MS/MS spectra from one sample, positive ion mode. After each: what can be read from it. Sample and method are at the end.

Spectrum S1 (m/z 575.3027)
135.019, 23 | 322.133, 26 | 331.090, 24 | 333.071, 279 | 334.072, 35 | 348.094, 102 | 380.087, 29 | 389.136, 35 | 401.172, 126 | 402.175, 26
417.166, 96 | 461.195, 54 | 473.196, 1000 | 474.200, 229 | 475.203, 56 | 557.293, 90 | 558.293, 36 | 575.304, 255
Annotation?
Level 4: C29H35FN10O2 | [M+H]+. Eluted at 31 s.
Assigned peaks: m/z 575.304 C29H36FN10O2+ precursor | m/z 473.196 C23H22FN10O+ | m/z 461.195 C22H22FN10O+ | m/z 401.172 C22H21N6O2+ | m/z 348.094 C15H10N9O2+

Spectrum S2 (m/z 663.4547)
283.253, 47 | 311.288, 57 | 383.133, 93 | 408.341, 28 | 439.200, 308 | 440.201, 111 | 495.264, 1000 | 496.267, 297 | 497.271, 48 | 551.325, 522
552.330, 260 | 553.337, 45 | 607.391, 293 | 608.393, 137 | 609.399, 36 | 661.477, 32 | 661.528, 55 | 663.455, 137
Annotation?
Neutral formula C42H63O4P ([M+H]+); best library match Tris(2,4-di-tert-butylphenyl)phosphate, SMILES CC(C)(C)c1ccc(OP(=O)(Oc2ccc(C(C)(C)C)cc2C(C)(C)C)Oc2ccc(C(C)(C)C)cc2C(C)(C)C)c(C(C)(C)C)c1. Compound class: Organic acids and derivatives / Organic phosphoric acids and derivatives. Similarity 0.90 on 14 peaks. Eluted at 479 s.
Assigned peaks: m/z 663.455 C42H64O4P+ precursor | m/z 607.391 C38H56O4P+ | m/z 495.264 C30H40O4P+

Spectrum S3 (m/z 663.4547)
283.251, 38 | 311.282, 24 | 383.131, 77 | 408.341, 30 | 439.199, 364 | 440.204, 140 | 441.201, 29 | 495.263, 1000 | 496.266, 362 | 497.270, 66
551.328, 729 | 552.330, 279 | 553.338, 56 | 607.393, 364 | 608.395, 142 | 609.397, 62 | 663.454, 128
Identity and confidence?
Putatively Tris(2,4-di-tert-butylphenyl)phosphate (C42H63O4P, [M+H]+): CC(C)(C)c1ccc(OP(=O)(Oc2ccc(C(C)(C)C)cc2C(C)(C)C)Oc2ccc(C(C)(C)C)cc2C(C)(C)C)c(C(C)(C)C)c1. Belongs to Organic acids and derivatives > Organic phosphoric acids and derivatives. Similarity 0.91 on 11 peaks. Eluted at 481 s.
Assigned peaks: m/z 663.454 C42H64O4P+ precursor | m/z 607.393 C38H56O4P+ | m/z 551.328 C34H48O4P+

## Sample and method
Source: Moorena bouillonii
Acquired on: impact HD
Study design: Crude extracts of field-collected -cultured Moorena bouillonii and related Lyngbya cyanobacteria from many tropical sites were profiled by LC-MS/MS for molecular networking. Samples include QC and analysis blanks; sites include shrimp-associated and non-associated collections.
This injection: setting: Guam; shrimp association: nonshrimp; latitude and longitude as deposited: 13.44 N, 144.64 E; material: cyanobacterial biomass; extract: dichloromethane-methanol (2:1)
Dataset: Moorena bouillonii extracts
Repository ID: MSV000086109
